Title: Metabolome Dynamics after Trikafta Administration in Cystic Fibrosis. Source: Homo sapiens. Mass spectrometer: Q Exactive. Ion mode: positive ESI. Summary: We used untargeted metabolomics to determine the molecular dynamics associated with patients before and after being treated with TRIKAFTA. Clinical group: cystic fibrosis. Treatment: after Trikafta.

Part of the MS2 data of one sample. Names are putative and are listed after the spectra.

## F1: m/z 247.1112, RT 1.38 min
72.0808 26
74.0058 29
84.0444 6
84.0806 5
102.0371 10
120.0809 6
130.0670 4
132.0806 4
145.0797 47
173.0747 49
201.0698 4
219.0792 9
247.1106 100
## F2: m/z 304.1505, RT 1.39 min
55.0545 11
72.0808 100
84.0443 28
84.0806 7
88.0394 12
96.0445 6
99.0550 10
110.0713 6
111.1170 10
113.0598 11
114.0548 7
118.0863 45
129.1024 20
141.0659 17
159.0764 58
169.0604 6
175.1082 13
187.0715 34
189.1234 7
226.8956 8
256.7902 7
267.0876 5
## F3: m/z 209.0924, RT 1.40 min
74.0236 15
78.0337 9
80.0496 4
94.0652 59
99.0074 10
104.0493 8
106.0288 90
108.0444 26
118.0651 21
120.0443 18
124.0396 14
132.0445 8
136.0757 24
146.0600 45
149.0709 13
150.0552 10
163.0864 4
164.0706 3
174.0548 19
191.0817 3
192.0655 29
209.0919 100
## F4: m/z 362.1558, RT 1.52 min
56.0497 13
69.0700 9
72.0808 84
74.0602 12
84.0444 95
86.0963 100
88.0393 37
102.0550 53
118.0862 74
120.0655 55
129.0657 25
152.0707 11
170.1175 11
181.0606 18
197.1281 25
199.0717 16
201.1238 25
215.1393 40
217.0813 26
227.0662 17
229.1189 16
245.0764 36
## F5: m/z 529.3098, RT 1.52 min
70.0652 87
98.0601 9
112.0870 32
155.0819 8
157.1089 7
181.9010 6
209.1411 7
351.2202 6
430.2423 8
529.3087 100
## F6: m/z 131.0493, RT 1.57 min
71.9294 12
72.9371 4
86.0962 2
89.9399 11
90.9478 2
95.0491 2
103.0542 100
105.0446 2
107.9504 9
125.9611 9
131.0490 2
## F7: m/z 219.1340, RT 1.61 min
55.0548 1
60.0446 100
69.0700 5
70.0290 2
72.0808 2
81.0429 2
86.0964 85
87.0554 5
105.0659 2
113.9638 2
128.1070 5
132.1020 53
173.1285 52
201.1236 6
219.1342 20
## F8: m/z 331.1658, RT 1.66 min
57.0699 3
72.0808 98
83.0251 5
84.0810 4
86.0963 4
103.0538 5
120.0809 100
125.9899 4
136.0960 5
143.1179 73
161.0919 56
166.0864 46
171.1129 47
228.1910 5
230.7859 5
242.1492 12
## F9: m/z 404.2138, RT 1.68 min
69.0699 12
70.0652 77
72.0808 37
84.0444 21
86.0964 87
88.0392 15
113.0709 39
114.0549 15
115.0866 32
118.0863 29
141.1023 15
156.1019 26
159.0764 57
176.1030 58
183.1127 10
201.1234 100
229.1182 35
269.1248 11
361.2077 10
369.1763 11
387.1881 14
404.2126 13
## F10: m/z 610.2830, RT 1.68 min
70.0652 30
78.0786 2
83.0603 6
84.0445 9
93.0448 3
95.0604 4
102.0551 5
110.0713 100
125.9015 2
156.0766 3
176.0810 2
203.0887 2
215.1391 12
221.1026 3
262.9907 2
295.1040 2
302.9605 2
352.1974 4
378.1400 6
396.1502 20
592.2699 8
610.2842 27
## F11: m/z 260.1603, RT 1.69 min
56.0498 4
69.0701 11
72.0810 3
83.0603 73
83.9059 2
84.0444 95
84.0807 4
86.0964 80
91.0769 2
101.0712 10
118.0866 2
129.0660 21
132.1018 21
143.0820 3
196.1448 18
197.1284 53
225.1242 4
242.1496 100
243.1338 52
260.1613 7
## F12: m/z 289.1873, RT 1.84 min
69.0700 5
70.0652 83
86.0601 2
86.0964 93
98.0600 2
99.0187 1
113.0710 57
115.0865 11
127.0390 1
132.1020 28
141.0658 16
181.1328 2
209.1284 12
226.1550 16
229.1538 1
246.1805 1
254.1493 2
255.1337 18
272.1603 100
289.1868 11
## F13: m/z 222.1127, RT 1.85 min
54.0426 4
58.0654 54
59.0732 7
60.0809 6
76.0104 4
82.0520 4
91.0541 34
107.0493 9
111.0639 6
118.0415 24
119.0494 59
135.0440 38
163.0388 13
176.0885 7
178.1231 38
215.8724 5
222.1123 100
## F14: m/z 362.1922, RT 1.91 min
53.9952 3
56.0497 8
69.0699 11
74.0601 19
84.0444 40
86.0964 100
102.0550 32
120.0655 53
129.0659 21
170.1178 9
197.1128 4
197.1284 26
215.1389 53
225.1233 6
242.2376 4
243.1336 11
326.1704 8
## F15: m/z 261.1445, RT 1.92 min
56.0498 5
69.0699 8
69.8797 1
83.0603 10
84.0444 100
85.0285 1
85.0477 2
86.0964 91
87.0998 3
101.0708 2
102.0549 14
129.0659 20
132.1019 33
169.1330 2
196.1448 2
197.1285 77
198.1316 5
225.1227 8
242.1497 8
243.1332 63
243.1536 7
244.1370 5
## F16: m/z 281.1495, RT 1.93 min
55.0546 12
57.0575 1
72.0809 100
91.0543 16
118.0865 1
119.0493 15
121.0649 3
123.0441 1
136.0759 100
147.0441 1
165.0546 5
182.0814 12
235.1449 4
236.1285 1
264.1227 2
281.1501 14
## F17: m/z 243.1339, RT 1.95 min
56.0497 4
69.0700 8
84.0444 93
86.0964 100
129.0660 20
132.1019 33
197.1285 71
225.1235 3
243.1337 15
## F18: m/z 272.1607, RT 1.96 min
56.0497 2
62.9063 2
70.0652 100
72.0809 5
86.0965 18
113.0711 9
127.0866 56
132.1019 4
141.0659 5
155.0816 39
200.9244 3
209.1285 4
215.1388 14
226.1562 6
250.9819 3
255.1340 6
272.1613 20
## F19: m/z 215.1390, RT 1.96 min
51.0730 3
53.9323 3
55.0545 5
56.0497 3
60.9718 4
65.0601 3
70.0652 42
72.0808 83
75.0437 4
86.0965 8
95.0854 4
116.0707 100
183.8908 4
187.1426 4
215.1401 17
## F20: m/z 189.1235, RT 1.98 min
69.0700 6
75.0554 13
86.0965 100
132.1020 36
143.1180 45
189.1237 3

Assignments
F1 (247.1112): Ion formula probably C10H19N2O3S+. Likely class: Carboxylic acids and derivatives.
Peak formulas, by exact mass: 72.0808 C4H10N+ loss of C6H9NO3S; 74.0058 C2H4NS+ loss of C8H15NO3; 84.0444 C4H6NO+ loss of C6H13NO2S; 84.0806 C5H10N+ loss of C5H9NO3S; 102.0371 C4H8NS+ loss of C6H11NO3; 120.0809 C8H10N+ loss of C2H9NO3S; 132.0806 C9H10N+ loss of CH9NO3S; 145.0797 C6H13N2S+ loss of C4H6O3; 173.0747 C7H13N2OS+ loss of C3H6O2; 201.0698 C8H13N2O2S+ loss of C2H6O; 219.0792 C8H15N2O3S+ loss of C2H4; 247.1106 precursor
F2 (304.1505): Ion C12H22N3O6+, likely [M+H]+ of C12H21N3O6; structure open.
Candidates for C12H21N3O6 [M+H]+, with the chance of each: Asp-Ala-Val, CC(NC(=O)C(N)CC(=O)O)C(=O)NC(C(=O)O)C(C)C 26%; other 74%
Peak formulas, by exact mass: 55.0545 C4H7+; 72.0808 C4H10N+; 84.0443 C4H6NO+; 84.0806 C5H10N+; 88.0394 C3H6NO2+; 96.0445 C5H6NO+; 99.0550 C4H7N2O+; 110.0713 C5H8N3+ loss of C7H14O6; 111.1170 C8H15+ loss of C4H7N3O6; 113.0598 C6H9O2+ loss of C6H13N3O4; 114.0548 C5H8NO2+ loss of C7H14N2O4; 118.0863 C5H12NO2+ loss of C7H10N2O4; 129.1024 C6H13N2O+ loss of C6H9NO5; 141.0659 C6H9N2O2+ loss of C6H13NO4; 159.0764 C6H11N2O3+ loss of C6H11NO3; 169.0604 C7H9N2O3+ loss of C5H13NO3; 175.1082 C7H15N2O3+ loss of C5H7NO3; 187.0715 C7H11N2O4+ loss of C5H11NO2; 189.1234 C8H17N2O3+ loss of C4H5NO3
F3 (209.0924): [M+H]+ of C10H12N2O3: Kynurenine, Nc1ccccc1C(=O)CC(N)C(=O)O.
Candidates for C10H12N2O3 [M+H]+, with the chance of each: Kynurenine, Nc1ccccc1C(=O)CC(N)C(=O)O 100%; other 0%
Peak formulas, by exact mass: 74.0236 C2H4NO2+ loss of C8H9NO; 78.0337 C5H4N+ loss of C5H9NO3; 80.0496 C5H6N+ loss of C5H7NO3; 94.0652 C6H8N+ from *c1ccccc1N; 99.0074 C4H3O3+ loss of C6H10N2; 104.0493 C7H6N+ loss of C3H7NO3; 106.0288 C6H4NO+ loss of C4H9NO2; 108.0444 C6H6NO+ loss of C4H7NO2; 118.0651 C8H8N+ loss of C2H5NO3; 120.0443 C7H6NO+ from *C(=O)c1ccccc1N; 124.0396 C6H6NO2+ loss of C4H7NO; 132.0445 C8H6NO+ loss of C2H7NO2; 136.0757 C8H10NO+ from *CC(=O)c1ccccc1N; 146.0600 C9H8NO+ loss of CH5NO2; 149.0709 C8H9N2O+ loss of C2H4O2; 150.0552 C8H8NO2+ loss of C2H5NO; 163.0864 C9H11N2O+ loss of CH2O2; 174.0548 C10H8NO2+ loss of H2O + NH3; 192.0655 C10H10NO3+ loss of NH3; 209.0919 precursor
F4 (362.1558): Ion C14H24N3O8+, likely [M+H]+ of C14H23N3O8; structure open.
Peak formulas, by exact mass: 56.0497 C3H6N+; 69.0700 C5H9+; 72.0808 C4H10N+; 74.0602 C3H8NO+; 84.0444 C4H6NO+; 86.0963 C5H12N+; 88.0393 C3H6NO2+; 102.0550 C4H8NO2+; 118.0862 C5H12NO2+; 120.0655 C4H10NO3+; 129.0657 C5H9N2O2+; 152.0707 C8H10NO2+; 170.1175 C9H16NO2+ loss of C5H8N2O6; 181.0606 C8H9N2O3+ loss of C6H15NO5; 197.1281 C10H17N2O2+ loss of C4H7NO6; 199.0717 C8H11N2O4+ loss of C6H13NO4; 201.1238 C9H17N2O3+ loss of C5H7NO5; 215.1393 C10H19N2O3+ loss of C4H5NO5; 217.0813 C8H13N2O5+ loss of C6H11NO3; 227.0662 C9H11N2O5+ loss of C5H13NO3; 229.1189 C10H17N2O4+ loss of C4H7NO4; 245.0764 C9H13N2O6+ loss of C5H11NO2
F5 (529.3098): Ion C22H41N8O7+, likely [M+H]+ of C22H40N8O7; structure open. Likely class: Polypeptides. (p = 0.98).
Candidates for C22H40N8O7 [M+H]+, with the chance of each: CC(C)C(NC(=O)C(NC(=O)CNC(=O)C1CCCN1C(=O)C(N)CCCNC(=N)N)C(C)O)C(=O)O (in silico) 11%; other 89%
Peak formulas, by exact mass: 70.0652 C4H8N+; 98.0601 C5H8NO+; 112.0870 C5H10N3+; 155.0819 C7H11N2O2+; 157.1089 C6H13N4O+; 529.3087 precursor
F6 (131.0493): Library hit: Cinnamic acid; C9H8O2; [M+H-H2O]+; O=C(O)C=Cc1ccccc1.
Peak formulas, by exact mass: 103.0542 C8H7+ loss of CO; 131.0490 precursor
F7 (219.1340): Serylleucine, C9H18N2O4, [M+H]+, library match (level 2). SMILES CC(C)CC(NC(=O)C(N)CO)C(=O)O No standard was run, so an isomer is possible.
Peak formulas, by exact mass: 60.0446 C2H6NO+ loss of C7H13NO3; 69.0700 C5H9+ loss of C4H10N2O4; 70.0290 C3H4NO+ loss of C6H15NO3; 72.0808 C4H10N+ loss of C5H9NO4; 86.0964 C5H12N+ loss of C4H7NO4; 87.0554 C3H7N2O+ loss of C6H12O3; 105.0659 C3H9N2O2+ loss of C6H10O2; 128.1070 C7H14NO+ loss of C2H5NO3; 132.1020 C6H14NO2+ loss of C3H5NO2; 173.1285 C8H17N2O2+ loss of CH2O2; 201.1236 C9H17N2O3+ loss of H2O; 219.1342 precursor
F8 (331.1658): Ion formula C18H23N2O4+; adduct and structure open. (p = 0.99).
Candidates for C9H11NO2 [2M+H]+, with the chance of each: Phenylalanine, NC(Cc1ccccc1)C(=O)O 23%; other 77%
Peak formulas, by exact mass: 72.0808 C4H10N+; 84.0810 C5H10N+; 86.0963 C5H12N+; 103.0538 C8H7+; 120.0809 C8H10N+; 136.0960 C5H14NO3+ loss of C13H9NO; 143.1179 C7H15N2O+ loss of C11H8O3; 161.0919 C6H13N2O3+ loss of C12H10O; 166.0864 C9H12NO2+ loss of C9H11NO2; 171.1129 C8H15N2O2+ loss of C10H8O2
F9 (404.2138): Ion C16H30N5O7+, likely [M+H]+ of C16H29N5O7; structure open. (p = 0.98).
Candidates for C16H29N5O7 [M+H]+, with the chance of each: CCC(C)C(NC(=O)C(N)CC(=O)O)C(=O)NC(CCCNC(N)=O)C(=O)O (in silico) 11%; CC(C)CC(NC(=O)C(N)CC(=O)O)C(=O)NC(CCCNC(N)=O)C(=O)O (in silico) 3%; other 86%
Peak formulas, by exact mass: 69.0699 C5H9+; 70.0652 C4H8N+; 72.0808 C4H10N+; 84.0444 C4H6NO+; 86.0964 C5H12N+; 88.0392 C3H6NO2+; 113.0709 C5H9N2O+; 114.0549 C5H8NO2+; 115.0866 C5H11N2O+; 118.0863 C5H12NO2+; 141.1023 C7H13N2O+; 156.1019 C8H14NO2+; 159.0764 C6H11N2O3+; 176.1030 C6H14N3O3+; 183.1127 C9H15N2O2+; 201.1234 C9H17N2O3+; 229.1182 C10H17N2O4+ loss of C6H13N3O3; 269.1248 C11H17N4O4+ loss of C5H13NO3; 361.2077 C15H29N4O6+ loss of HNCO; 369.1763 C16H25N4O6+ loss of H2O + NH3; 387.1881 C16H27N4O7+ loss of NH3; 404.2126 precursor
F10 (610.2830): Ion C26H40N7O10+, likely [M+H]+ of C26H39N7O10; structure open. (p = 0.97).
Candidates for C26H39N7O10 [M+H]+, with the chance of each: CC(C)C(NC(=O)C1CCCN1C(=O)C(Cc1cnc[nH]1)NC(=O)C(CCC(=O)O)NC(=O)C(N)CCC(=O)O)C(=O)O (in silico) 20%; other 80%
Peak formulas, by exact mass: 70.0652 C4H8N+; 83.0603 C4H7N2+; 84.0445 C4H6NO+; 95.0604 C5H7N2+; 102.0551 C4H8NO2+; 110.0713 C5H8N3+; 215.1391 C10H19N2O3+; 396.1502 C16H22N5O7+; 610.2842 precursor
F11 (260.1603): Ion C11H22N3O4+, likely [M+H]+ of C11H21N3O4; structure open.
Candidates for C11H21N3O4 [M+H]+, with the chance of each: Gln-Ile, CCC(C)C(NC(=O)C(N)CCC(N)=O)C(=O)O 10%; Gln-Leu, CC(C)CC(NC(=O)C(N)CCC(N)=O)C(=O)O 6%; other 84%
Peak formulas, by exact mass: 56.0498 C3H6N+; 69.0701 C5H9+ loss of C6H13N3O4; 83.0603 C4H7N2+ loss of C7H15NO4; 84.0444 C4H6NO+ loss of C7H16N2O3; 86.0964 C5H12N+ loss of C6H10N2O4; 101.0712 C4H9N2O+ loss of C7H13NO3; 129.0660 C5H9N2O2+ loss of C6H13NO2; 132.1018 C6H14NO2+ loss of C5H8N2O2; 196.1448 C10H18N3O+ loss of CH2O2 + H2O; 197.1284 C10H17N2O2+ loss of CH5NO2; 225.1242 C11H17N2O3+ loss of H2O + NH3; 242.1496 C11H20N3O3+ loss of H2O; 243.1338 C11H19N2O4+ loss of NH3; 260.1613 precursor
F12 (289.1873): Ion C12H25N4O4+, likely [M+H]+ of C12H24N4O4; structure open. Likely class: Carboxylic acids and derivatives. (p = 1.00).
Candidates for C12H24N4O4 [M+H]+, with the chance of each: CCC(C)C(NC(=O)C(N)CCCNC(N)=O)C(=O)O (in silico) 8%; CC(C)CC(NC(=O)C(N)CCCNC(N)=O)C(=O)O (in silico) 5%; other 87%
Peak formulas, by exact mass: 69.0700 C5H9+; 70.0652 C4H8N+; 86.0964 C5H12N+; 113.0710 C5H9N2O+ loss of C7H16N2O3; 115.0865 C5H11N2O+ loss of C7H14N2O3; 132.1020 C6H14NO2+ loss of C6H11N3O2; 141.0658 C6H9N2O2+ loss of C6H16N2O2; 209.1284 C11H17N2O2+ loss of CH8N2O2; 226.1550 C11H20N3O2+ loss of CH5NO2; 272.1603 C12H22N3O4+ loss of NH3; 289.1868 precursor
F13 (222.1127): Ion formula C12H16NO3+; adduct and structure open. (p = 1.00).
Peak formulas, by exact mass: 58.0654 C3H8N+ loss of C9H8O3; 60.0809 C3H10N+ loss of C9H6O3; 91.0541 C7H7+ loss of C5H9NO3; 107.0493 C7H7O+ loss of C5H9NO2; 118.0415 C8H6O+•; 119.0494 C8H7O+ loss of C4H9NO2; 135.0440 C8H7O2+ loss of C4H9NO; 163.0388 C9H7O3+ loss of C3H9N; 178.1231 C11H16NO+ loss of CO2; 222.1123 precursor
F14 (362.1922): Ion C15H28N3O7+, likely [M+H]+ of C15H27N3O7; structure open. (p = 0.97).
Candidates for C15H27N3O7 [M+H]+, with the chance of each: Ile-Glu-Thr, CCC(C)C(N)C(=O)NC(CCC(=O)O)C(=O)NC(C(=O)O)C(C)O 25%; Leu-Glu-Thr, CC(C)CC(N)C(=O)NC(CCC(=O)O)C(=O)NC(C(=O)O)C(C)O 5%; other 70%
Peak formulas, by exact mass: 56.0497 C3H6N+; 69.0699 C5H9+; 74.0601 C3H8NO+; 84.0444 C4H6NO+; 86.0964 C5H12N+; 102.0550 C4H8NO2+; 120.0655 C4H10NO3+; 129.0659 C5H9N2O2+; 170.1178 C9H16NO2+ loss of C6H12N2O5; 197.1284 C10H17N2O2+ loss of C5H11NO5; 215.1389 C10H19N2O3+ loss of C5H9NO4; 225.1233 C11H17N2O3+ loss of C4H11NO4; 243.1336 C11H19N2O4+ loss of C4H9NO3; 326.1704 C15H24N3O5+ loss of 2 H2O
F15 (261.1445): Ion C11H21N2O5+, likely [M+H]+ of C11H20N2O5; structure open. Likely class: Carboxylic acids and derivatives.
Candidates for C11H20N2O5 [M+H]+, with the chance of each: glutamylisoleucine, CCC(C)C(NC(=O)C(N)CCC(=O)O)C(=O)O 43%; Glu-Leu, CC(C)CC(NC(=O)C(N)CCC(=O)O)C(=O)O 3%; gamma-Glu-Ile, CCC(C)C(NC(=O)CCC(N)C(=O)O)C(=O)O 3%; other 51%
Peak formulas, by exact mass: 56.0498 C3H6N+; 69.0699 C5H9+ loss of C6H12N2O5; 83.0603 C4H7N2+ loss of C7H14O5; 84.0444 C4H6NO+ loss of C7H15NO4; 86.0964 C5H12N+ loss of C6H9NO5; 102.0549 C4H8NO2+ loss of C7H13NO3; 129.0659 C5H9N2O2+ loss of C6H12O3; 132.1019 C6H14NO2+ loss of C5H7NO3; 197.1285 C10H17N2O2+ loss of CH2O2 + H2O; 225.1227 C11H17N2O3+ loss of 2 H2O; 243.1332 C11H19N2O4+ loss of H2O
F16 (281.1495): Val-Tyr, C14H20N2O4, [M+H]+, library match (level 2). SMILES CC(C)C(N)C(=O)NC(Cc1ccc(O)cc1)C(=O)O The spectrum does not separate it from Tyrosyl-Valine (CC(C)C(NC(=O)C(N)Cc1ccc(O)cc1)C(=O)O).
Peak formulas, by exact mass: 55.0546 C4H7+; 72.0809 C4H10N+; 91.0543 C7H7+ loss of C7H14N2O4; 119.0493 C8H7O+ loss of C6H14N2O3; 123.0441 C7H7O2+ loss of C7H14N2O2; 136.0759 C8H10NO+ loss of C6H11NO3; 147.0441 C9H7O2+ loss of C5H14N2O2; 165.0546 C9H9O3+ loss of C5H12N2O; 182.0814 C9H12NO3+ loss of C5H9NO; 281.1501 precursor
F17 (243.1339): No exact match. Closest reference: Pyroglutamylvaline, CC(C)C(NC(=O)C1CCC(=O)N1)C(=O)O ([M+H]+ 229.1183), shifted by +14.0157 (+CH2). (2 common, 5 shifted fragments) That gives C11H18N2O4 ([M+H]+). Probably one more CH2 (methylated form or homolog); the site is not known. The link is tentative. Co-elutes with F15, which gives this ion as a fragment: possibly formed in the source.
Peak formulas, by exact mass: 56.0497 C3H6N+ loss of C8H13NO4; 69.0700 C5H9+ loss of C6H10N2O4; 84.0444 C4H6NO+ loss of C7H13NO3; 86.0964 C5H12N+ loss of C6H7NO4; 129.0660 C5H9N2O2+ loss of C6H10O2; 132.1019 C6H14NO2+ loss of C5H5NO2; 197.1285 C10H17N2O2+ loss of CH2O2; 225.1235 C11H17N2O3+ loss of H2O; 243.1337 precursor
F18 (272.1607): Ion formula C12H22N3O4+; adduct and structure open. (p = 1.00).
Peak formulas, by exact mass: 70.0652 C4H8N+; 72.0809 C4H10N+; 86.0965 C5H12N+ loss of C7H10N2O4; 113.0711 C5H9N2O+ loss of C7H13NO3; 127.0866 C6H11N2O+ loss of C6H11NO3; 141.0659 C6H9N2O2+ loss of C6H13NO2; 155.0816 C7H11N2O2+ loss of C5H11NO2; 209.1285 C11H17N2O2+ loss of CH5NO2; 215.1388 C10H19N2O3+ loss of C2H3NO; 255.1340 C12H19N2O4+ loss of NH3; 272.1613 precursor
F19 (215.1390): Valylproline, C10H18N2O3, [M+H]+, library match (level 2). SMILES CC(C)C(N)C(=O)N1CCCC1C(=O)O May be an in-source fragment of F14.
Peak formulas, by exact mass: 55.0545 C4H7+ loss of C6H12N2O3; 70.0652 C4H8N+ pyrrolinium (proline/pyrrolidine immonium); 72.0808 C4H10N+ valine immonium; 86.0965 C5H12N+ loss of C5H7NO3; 116.0707 C5H10NO2+ from *N1CCCC1C(=O)O; 215.1401 precursor
F20 (189.1235): Ion C8H17N2O3+, likely [M+H]+ of C8H16N2O3; structure open. (p = 0.98).
Candidates for C8H16N2O3 [M+H]+, with the chance of each: Gly-Ile, CCC(C)C(NC(=O)CN)C(=O)O 16%; Gly-Leu, CC(C)CC(NC(=O)CN)C(=O)O 12%; other 72%
Peak formulas, by exact mass: 69.0700 C5H9+ loss of C3H8N2O3; 75.0554 C2H7N2O+ loss of C6H10O2; 86.0965 C5H12N+ loss of C3H5NO3; 132.1020 C6H14NO2+ loss of C2H3NO; 143.1180 C7H15N2O+ loss of CH2O2; 189.1237 precursor
